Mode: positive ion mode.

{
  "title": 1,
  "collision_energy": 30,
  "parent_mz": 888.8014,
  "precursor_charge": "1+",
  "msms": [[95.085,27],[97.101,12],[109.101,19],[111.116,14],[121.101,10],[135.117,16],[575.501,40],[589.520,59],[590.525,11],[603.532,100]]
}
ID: [M+NH4]+ of TG 53:3, C56H102O6 (rule-based lipid annotation). tR 22.1 min.

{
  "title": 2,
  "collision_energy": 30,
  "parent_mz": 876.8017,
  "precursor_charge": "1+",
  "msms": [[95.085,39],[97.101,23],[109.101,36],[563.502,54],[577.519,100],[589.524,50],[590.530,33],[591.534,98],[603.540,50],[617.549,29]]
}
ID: Fragments: 591.534 C38H71O4+, 577.519 C37H69O4+, 563.502 C36H67O4+. Lipid: TG 52:2 (C55H102O6, [M+NH4]+). tR 22.1 min.

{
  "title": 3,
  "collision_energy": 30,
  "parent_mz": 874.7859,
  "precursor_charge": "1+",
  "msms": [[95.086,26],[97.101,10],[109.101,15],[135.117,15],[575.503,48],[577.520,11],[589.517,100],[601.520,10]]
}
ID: Assigned ions: 589.517 C38H69O4+, 575.503 C37H67O4+, 135.117 C10H15+, 109.101 C8H13+, 97.101 C7H13+, 95.086 C7H11+. Lipid: TG 52:3 (C55H100O6, [M+NH4]+). tR 22.1 min.

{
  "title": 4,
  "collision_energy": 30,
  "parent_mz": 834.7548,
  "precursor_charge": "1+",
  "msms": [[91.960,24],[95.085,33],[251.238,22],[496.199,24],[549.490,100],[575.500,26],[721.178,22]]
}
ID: Level 3: TG 49:2 | C52H96O6 | [M+NH4]+. tR 22.1 min.

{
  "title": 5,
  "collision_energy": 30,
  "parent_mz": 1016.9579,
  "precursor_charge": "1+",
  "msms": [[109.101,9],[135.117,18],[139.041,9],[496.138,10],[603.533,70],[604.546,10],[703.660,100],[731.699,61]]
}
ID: Ion formula probably C65H126NO6+. tR 22.2 min.

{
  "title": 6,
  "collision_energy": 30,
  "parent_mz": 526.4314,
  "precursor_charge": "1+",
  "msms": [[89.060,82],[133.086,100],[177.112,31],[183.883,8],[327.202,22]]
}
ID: C27H60NO8+; most likely C27H56O8 as [M+NH4]+. No structure assigned. Likely class: Organooxygen compounds. Confidence 0.98. tR 22.2 min.
Structure candidates for C27H56O8 [M+NH4]+, most likely first: CCCCCCCCCCCCCOCCOCCOCCOCCOCCOCCOCCO, p=19%; CCCCCCCCCCCC(C)OCCOCCOCCOCCOCCOCCOCCO (in silico), p=10%; not listed, p=71%

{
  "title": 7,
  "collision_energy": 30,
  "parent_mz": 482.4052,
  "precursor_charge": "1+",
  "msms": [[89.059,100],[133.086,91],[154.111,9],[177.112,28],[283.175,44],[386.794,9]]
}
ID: C25H56NO7+; most likely C25H52O7 as [M+NH4]+. No structure assigned. Confidence 0.93. tR 22.2 min.
Structure candidates for C25H52O7 [M+NH4]+, most likely first: CCCCCCCCCCCCCOCCOCCOCCOCCOCCOCCO, p=28%; CCCCCCCCCCCC(C)OCCOCCOCCOCCOCCOCCO (in silico), p=6%; not listed, p=66%

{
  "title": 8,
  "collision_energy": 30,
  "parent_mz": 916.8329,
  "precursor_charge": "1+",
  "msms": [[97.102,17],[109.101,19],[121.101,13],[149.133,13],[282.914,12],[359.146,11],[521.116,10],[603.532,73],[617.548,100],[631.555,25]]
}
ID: triacylglycerol; TG 55:3; C58H106O6; [M+NH4]+. tR 22.2 min.

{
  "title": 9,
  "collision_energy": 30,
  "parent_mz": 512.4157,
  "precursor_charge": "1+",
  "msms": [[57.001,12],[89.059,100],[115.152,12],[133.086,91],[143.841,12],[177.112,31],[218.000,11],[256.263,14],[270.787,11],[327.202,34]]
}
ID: C26H58NO8+; most likely C26H54O8 as [M+NH4]+. No structure assigned. Likely class: Organooxygen compounds. Confidence 0.94. tR 22.2 min.
Structure candidates for C26H54O8 [M+NH4]+, most likely first: Dodecylheptaglycol, CCCCCCCCCCCCOCCOCCOCCOCCOCCOCCOCCO, p=30%; CCCCCCCCCCC(C)OCCOCCOCCOCCOCCOCCOCCO (in silico), p=5%; not listed, p=65%

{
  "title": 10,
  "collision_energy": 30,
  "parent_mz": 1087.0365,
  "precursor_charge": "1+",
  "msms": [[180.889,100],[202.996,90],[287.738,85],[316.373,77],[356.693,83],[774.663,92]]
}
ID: No confident match or formula. tR 22.2 min.

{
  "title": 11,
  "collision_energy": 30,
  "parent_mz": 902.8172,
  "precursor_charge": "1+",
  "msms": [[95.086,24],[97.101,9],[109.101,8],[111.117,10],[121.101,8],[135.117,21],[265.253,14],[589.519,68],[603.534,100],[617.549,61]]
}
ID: Level 3: TG 54:3 | C57H104O6 | [M+NH4]+. tR 22.2 min.

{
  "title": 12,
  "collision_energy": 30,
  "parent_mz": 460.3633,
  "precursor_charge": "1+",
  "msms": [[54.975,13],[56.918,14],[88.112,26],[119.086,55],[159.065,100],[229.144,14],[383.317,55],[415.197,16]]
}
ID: Fragment formulas: 229.144 C12H21O4+, 159.065 C7H11O4+, 119.086 C9H11+. The ion is C25H50NO6+. Confidence 0.96. tR 22.2 min.

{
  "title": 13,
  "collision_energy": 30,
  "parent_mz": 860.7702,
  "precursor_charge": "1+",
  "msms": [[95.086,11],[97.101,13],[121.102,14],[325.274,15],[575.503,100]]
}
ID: Peaks explained: 575.503 C37H67O4+, 325.274 C20H37O3+. triacylglycerol; TG 51:3; C54H98O6; [M+NH4]+. tR 22.2 min.

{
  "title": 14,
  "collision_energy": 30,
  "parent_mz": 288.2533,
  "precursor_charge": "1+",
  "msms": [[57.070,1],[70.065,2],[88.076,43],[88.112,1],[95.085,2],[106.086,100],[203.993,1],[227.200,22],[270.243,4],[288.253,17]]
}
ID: Fragment formulas: 227.200 C14H27O2+, 106.086 C4H12NO2+, 88.076 C4H10NO+. Neutral formula C16H33NO3 ([M+H]+); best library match Lauryl diethanolamide, SMILES OCCN(CCO)C(=O)CCCCCCCCCCC. The spectrum does not place double bonds or branches. tR 22.2 min.

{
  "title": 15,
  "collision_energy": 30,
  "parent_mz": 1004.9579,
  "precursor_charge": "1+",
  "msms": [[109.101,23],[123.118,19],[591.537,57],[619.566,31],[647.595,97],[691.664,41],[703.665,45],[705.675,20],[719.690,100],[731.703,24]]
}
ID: Lipid: TG 61:1 (C64H122O6, [M+NH4]+). tR 22.2 min.

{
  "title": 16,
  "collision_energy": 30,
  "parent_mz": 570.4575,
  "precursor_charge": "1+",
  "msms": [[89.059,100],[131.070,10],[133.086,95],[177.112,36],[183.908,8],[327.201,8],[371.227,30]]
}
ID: Main product ions: 371.227 C16H35O9+, 177.112 C8H17O4+, 133.086 C6H13O3+, 89.059 C4H9O2+. C29H64NO9+; most likely C29H60O9 as [M+NH4]+. No structure assigned. Likely class: Organooxygen compounds. Confidence 0.95. tR 22.2 min.
Structure candidates for C29H60O9 [M+NH4]+, most likely first: CCCCCCCCCCCC(C)OCCOCCOCCOCCOCCOCCOCCOCCO, p=26%; CCCCCCCCCCCCCOCCOCCOCCOCCOCCOCCOCCOCCO, p=14%; CCCCCCCCCCC(CC)OCCOCCOCCOCCOCCOCCOCCOCCO (in silico), p=4%; CCCCCCC(CCCCCC)OCCOCCOCCOCCOCCOCCOCCOCCO (in silico), p=3%; not listed, p=53%

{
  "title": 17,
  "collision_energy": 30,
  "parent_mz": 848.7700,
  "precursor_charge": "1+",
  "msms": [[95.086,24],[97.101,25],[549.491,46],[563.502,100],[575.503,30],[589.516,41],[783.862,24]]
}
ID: Peaks explained: 575.503 C37H67O4+, 563.502 C36H67O4+, 97.101 C7H13+, 95.086 C7H11+. triacylglycerol; TG 50:2; C53H98O6; [M+NH4]+. tR 22.2 min.

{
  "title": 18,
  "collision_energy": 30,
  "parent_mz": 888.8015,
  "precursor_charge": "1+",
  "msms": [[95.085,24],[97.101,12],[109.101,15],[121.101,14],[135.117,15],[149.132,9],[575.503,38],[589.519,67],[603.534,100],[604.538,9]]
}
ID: Lipid: TG 53:3 (C56H102O6, [M+NH4]+). tR 22.2 min.

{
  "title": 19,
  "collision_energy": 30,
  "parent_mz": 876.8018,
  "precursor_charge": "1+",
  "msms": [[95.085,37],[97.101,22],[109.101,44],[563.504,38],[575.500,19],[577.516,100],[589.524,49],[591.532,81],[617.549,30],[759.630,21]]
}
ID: triacylglycerol; TG 52:2; C55H102O6; [M+NH4]+. tR 22.2 min.

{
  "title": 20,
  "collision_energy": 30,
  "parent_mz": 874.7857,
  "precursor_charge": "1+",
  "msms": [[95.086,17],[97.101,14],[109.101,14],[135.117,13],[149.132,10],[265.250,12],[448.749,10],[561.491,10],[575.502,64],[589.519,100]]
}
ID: triacylglycerol; TG 52:3; C55H100O6; [M+NH4]+. Only the total of carbons and double bonds is known. tR 22.2 min.

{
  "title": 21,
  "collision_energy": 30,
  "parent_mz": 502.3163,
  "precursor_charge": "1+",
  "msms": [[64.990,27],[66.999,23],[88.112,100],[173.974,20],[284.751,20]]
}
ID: Unknown. tR 22.2 min.

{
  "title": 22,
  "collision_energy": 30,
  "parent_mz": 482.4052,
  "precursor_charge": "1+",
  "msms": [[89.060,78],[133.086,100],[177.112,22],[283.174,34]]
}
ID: C25H56NO7+; most likely C25H52O7 as [M+NH4]+. No structure assigned. Confidence 0.93. tR 22.3 min.
Structure candidates for C25H52O7 [M+NH4]+, most likely first: CCCCCCCCCCCCCOCCOCCOCCOCCOCCOCCO, p=28%; CCCCCCCCCCCC(C)OCCOCCOCCOCCOCCOCCO (in silico), p=6%; not listed, p=66%

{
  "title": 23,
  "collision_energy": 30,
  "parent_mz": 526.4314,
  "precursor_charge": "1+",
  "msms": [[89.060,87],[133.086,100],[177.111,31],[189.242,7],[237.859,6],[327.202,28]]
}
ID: C27H60NO8+; most likely C27H56O8 as [M+NH4]+. No structure assigned. Confidence 0.98. tR 22.3 min.
Structure candidates for C27H56O8 [M+NH4]+, most likely first: CCCCCCCCCCCCCOCCOCCOCCOCCOCCOCCOCCO, p=19%; CCCCCCCCCCCC(C)OCCOCCOCCOCCOCCOCCOCCO (in silico), p=10%; not listed, p=71%

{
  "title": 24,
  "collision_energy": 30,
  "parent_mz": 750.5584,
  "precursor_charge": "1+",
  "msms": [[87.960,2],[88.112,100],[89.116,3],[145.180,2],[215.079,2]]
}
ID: Unassigned. tR 22.3 min.

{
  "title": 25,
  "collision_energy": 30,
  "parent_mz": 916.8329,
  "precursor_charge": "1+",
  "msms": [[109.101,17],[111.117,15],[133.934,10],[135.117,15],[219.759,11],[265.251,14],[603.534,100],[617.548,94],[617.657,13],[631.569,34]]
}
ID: [M+NH4]+ of TG 55:3, C58H106O6 (rule-based lipid annotation). tR 22.3 min.

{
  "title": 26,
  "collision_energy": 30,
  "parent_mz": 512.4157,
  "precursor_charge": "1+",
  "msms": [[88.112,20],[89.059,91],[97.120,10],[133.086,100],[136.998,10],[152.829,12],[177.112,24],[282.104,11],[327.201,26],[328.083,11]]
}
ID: Fragment formulas: 327.201 C14H31O8+, 177.112 C8H17O4+, 133.086 C6H13O3+, 89.059 C4H9O2+. C26H58NO8+; most likely C26H54O8 as [M+NH4]+. No structure assigned. Confidence 0.94. tR 22.3 min.
Structure candidates for C26H54O8 [M+NH4]+, most likely first: Dodecylheptaglycol, CCCCCCCCCCCCOCCOCCOCCOCCOCCOCCOCCO, p=30%; CCCCCCCCCCC(C)OCCOCCOCCOCCOCCOCCOCCO (in silico), p=5%; not listed, p=65%

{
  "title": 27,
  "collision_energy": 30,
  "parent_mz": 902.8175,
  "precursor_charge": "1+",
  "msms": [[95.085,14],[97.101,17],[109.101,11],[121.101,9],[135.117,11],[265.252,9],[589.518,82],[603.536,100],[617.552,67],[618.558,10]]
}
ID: Fragments: 589.518 C38H69O4+, 135.117 C10H15+, 121.101 C9H13+, 109.101 C8H13+, 97.101 C7H13+, 95.085 C7H11+. [M+NH4]+ of TG 54:3, C57H104O6 (rule-based lipid annotation). tR 22.3 min.

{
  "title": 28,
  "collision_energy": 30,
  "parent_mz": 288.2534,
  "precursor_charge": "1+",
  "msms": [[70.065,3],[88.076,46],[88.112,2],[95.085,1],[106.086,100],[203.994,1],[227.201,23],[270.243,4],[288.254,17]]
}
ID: Putatively Lauryl diethanolamide (C16H33NO3, [M+H]+): C(CC)CCCCCCCCC(=O)N(CCO)CCO The spectrum does not place double bonds or branches. tR 22.3 min.

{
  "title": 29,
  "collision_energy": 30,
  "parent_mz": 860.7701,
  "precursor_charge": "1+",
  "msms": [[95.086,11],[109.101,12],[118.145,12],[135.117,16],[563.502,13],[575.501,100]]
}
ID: Assigned ions: 575.501 C37H67O4+, 563.502 C36H67O4+, 135.117 C10H15+, 109.101 C8H13+. [M+NH4]+ of TG 51:3, C54H98O6 (rule-based lipid annotation). tR 22.3 min.

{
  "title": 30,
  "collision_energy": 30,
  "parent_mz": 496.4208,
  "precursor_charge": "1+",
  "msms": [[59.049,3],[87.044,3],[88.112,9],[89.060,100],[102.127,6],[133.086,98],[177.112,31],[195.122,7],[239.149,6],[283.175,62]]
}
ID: Main product ions: 283.175 C12H27O7+, 239.149 C10H23O6+, 195.122 C8H19O5+. C26H58NO7+; most likely C26H54O7 as [M+NH4]+. No structure assigned. Confidence 0.91. tR 22.3 min.
Structure candidates for C26H54O7 [M+NH4]+, most likely first: 3,6,9,12,15,18-Hexaoxadotriacontan-1-ol, CCCCCCCCCCCCCCOCCOCCOCCOCCOCCOCCO, p=30%; CCCCCCCCCCCCC(C)OCCOCCOCCOCCOCCOCCO (in silico), p=7%; not listed, p=63%

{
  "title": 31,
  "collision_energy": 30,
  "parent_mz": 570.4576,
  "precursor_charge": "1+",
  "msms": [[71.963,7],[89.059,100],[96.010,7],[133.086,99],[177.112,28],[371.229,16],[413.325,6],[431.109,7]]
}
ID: C29H64NO9+; most likely C29H60O9 as [M+NH4]+. No structure assigned. Confidence 0.94. tR 22.3 min.
Structure candidates for C29H60O9 [M+NH4]+, most likely first: CCCCCCCCCCCC(C)OCCOCCOCCOCCOCCOCCOCCOCCO, p=26%; CCCCCCCCCCCCCOCCOCCOCCOCCOCCOCCOCCOCCO, p=14%; CCCCCCCCCCC(CC)OCCOCCOCCOCCOCCOCCOCCOCCO (in silico), p=4%; CCCCCCC(CCCCCC)OCCOCCOCCOCCOCCOCCOCCOCCO (in silico), p=3%; not listed, p=53%

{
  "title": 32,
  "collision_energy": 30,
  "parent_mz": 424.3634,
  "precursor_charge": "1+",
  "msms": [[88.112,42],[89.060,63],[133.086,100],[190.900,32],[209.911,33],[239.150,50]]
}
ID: The ion is C22H50NO6+. Likely class: Organooxygen compounds. Confidence 0.98. tR 22.3 min.

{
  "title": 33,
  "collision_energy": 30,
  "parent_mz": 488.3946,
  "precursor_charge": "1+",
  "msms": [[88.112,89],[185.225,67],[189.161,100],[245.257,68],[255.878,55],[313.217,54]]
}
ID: Unknown. tR 22.3 min.

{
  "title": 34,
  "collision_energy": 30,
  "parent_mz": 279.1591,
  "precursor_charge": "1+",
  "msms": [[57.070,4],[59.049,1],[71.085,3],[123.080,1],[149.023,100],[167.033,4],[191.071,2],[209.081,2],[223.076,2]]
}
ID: The ion is C16H23O4+. Confidence 1.00. tR 22.4 min.

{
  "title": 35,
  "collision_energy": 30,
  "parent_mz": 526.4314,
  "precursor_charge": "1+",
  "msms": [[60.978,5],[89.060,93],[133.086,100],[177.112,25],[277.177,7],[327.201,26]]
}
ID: C27H60NO8+; most likely C27H56O8 as [M+NH4]+. No structure assigned. Confidence 0.98. tR 22.4 min.
Structure candidates for C27H56O8 [M+NH4]+, most likely first: CCCCCCCCCCCCCOCCOCCOCCOCCOCCOCCOCCO, p=19%; CCCCCCCCCCCC(C)OCCOCCOCCOCCOCCOCCOCCO (in silico), p=10%; not listed, p=71%

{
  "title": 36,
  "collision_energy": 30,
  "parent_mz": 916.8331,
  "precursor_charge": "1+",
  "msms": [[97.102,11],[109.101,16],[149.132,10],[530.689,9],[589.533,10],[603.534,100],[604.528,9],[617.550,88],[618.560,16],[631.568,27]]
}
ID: Assigned ions: 617.550 C40H73O4+, 604.528 C38H70NO4+, 603.534 C39H71O4+, 149.132 C11H17+, 109.101 C8H13+, 97.102 C7H13+. Level 3: TG 55:3 | C58H106O6 | [M+NH4]+. tR 22.4 min.

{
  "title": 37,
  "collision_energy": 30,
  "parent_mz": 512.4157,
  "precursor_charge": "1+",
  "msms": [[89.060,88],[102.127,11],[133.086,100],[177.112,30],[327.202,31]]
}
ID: C26H58NO8+; most likely C26H54O8 as [M+NH4]+. No structure assigned. Confidence 0.96. tR 22.4 min.
Structure candidates for C26H54O8 [M+NH4]+, most likely first: Dodecylheptaglycol, CCCCCCCCCCCCOCCOCCOCCOCCOCCOCCOCCO, p=30%; CCCCCCCCCCC(C)OCCOCCOCCOCCOCCOCCOCCO (in silico), p=5%; not listed, p=65%

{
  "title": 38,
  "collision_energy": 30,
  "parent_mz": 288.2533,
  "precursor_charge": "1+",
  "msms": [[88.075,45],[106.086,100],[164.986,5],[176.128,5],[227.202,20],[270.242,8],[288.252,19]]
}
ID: Peaks explained: 106.086 C4H12NO2+, 88.075 C4H10NO+. Lauryl diethanolamide, CCCCCCCCCCCC(=O)N(CCO)CCO or a close isomer (C16H33NO3, [M+H]+). Confidence 0.99. tR 22.4 min.
Structure candidates for C16H33NO3 [M+H]+, most likely first: Lauryl diethanolamide, CCCCCCCCCCCC(=O)N(CCO)CCO, p=16%; not listed, p=84%

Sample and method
Organism or sample type: Caenorhabditis elegans
Mass spectrometer: Thermo Orbitrap ID-X Tribrid
This injection: material: whole worms (day 1 adults); time: day 1 adult; genotype: wild type; method: positive mode lipidomics, C18; medium: NGM plates with OP50, 51 mM NaCl; chromatography: Reversed phase; Thermo Accucore Vanquish C18+ UHPLC (100 x 2.1mm, 1.5um)
Project: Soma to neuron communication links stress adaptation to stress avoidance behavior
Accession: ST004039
